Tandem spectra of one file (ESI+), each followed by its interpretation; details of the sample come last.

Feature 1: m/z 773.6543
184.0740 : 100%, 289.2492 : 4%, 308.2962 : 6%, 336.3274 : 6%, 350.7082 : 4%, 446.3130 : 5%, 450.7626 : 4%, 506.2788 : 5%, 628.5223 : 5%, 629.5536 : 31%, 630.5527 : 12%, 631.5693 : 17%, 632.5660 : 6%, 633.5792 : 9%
Lipid: SM 39:1;O2 (C44H89N2O6P, [M+H]+). RT = 8.8 min.
Assigned peaks: 184.0740 C5H15NO4P+; 289.2492 C15H33N2O3+; 308.2962 C20H38NO+; 336.3274 C22H42NO+

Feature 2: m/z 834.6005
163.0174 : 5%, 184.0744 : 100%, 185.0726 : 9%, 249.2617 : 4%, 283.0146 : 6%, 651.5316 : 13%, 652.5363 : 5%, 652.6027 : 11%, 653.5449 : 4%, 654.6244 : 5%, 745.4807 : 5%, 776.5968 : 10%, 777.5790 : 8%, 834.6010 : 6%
phosphatidylcholine; PC 40:6; C48H84NO8P; [M+H]+. Sum composition; the individual chains are not resolved. RT = 9.0 min.
Assigned peaks: 283.0146 C15H8O4P+; 652.6027 C44H78NO2+; 776.5968 C46H83NO6P+ (C2H2O2 lost); 777.5790 C46H82O7P+ (C2H3NO lost); 834.6010 precursor

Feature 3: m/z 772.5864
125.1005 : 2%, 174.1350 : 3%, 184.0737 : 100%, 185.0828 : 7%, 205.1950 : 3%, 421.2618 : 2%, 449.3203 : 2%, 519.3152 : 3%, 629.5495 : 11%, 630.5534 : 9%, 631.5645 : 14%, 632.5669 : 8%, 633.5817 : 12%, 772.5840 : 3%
Ion formula C43H83NO8P+; adduct and structure open. Class: Glycerophospholipids. Estimated probability 0.97. RT = 9.3 min.
Assigned peaks: 184.0737 C5H15NO4P+; 629.5495 C41H73O4+; 631.5645 C41H75O4+; 633.5817 C41H77O4+; 772.5840 precursor

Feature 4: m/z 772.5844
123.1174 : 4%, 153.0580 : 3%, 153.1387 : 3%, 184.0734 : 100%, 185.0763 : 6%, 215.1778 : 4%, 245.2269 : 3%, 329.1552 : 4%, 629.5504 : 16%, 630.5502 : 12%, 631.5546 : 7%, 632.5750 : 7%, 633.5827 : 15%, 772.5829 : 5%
Ion formula C43H83NO8P+; adduct and structure open. Class: Glycerophospholipids. Estimated probability 0.99. RT = 9.4 min.
Assigned peaks: 184.0734 C5H15NO4P+; 629.5504 C41H73O4+; 632.5750 C37H79NO4P+; 633.5827 C41H77O4+; 772.5829 precursor

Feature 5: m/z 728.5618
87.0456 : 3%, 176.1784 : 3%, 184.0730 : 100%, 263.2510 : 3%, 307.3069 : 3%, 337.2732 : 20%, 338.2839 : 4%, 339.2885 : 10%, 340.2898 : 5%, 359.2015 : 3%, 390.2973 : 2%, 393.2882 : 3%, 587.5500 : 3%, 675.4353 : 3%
Ion formula C41H79NO7P+; adduct and structure open. Class: Glycerophospholipids. Estimated probability 0.94. RT = 9.7 min.
Assigned peaks: 184.0730 C5H15NO4P+; 337.2732 C21H37O3+; 338.2839 C24H36N+; 339.2885 C21H39O3+

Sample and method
Study organism: Homo sapiens
Instrument: maXis
MassIVE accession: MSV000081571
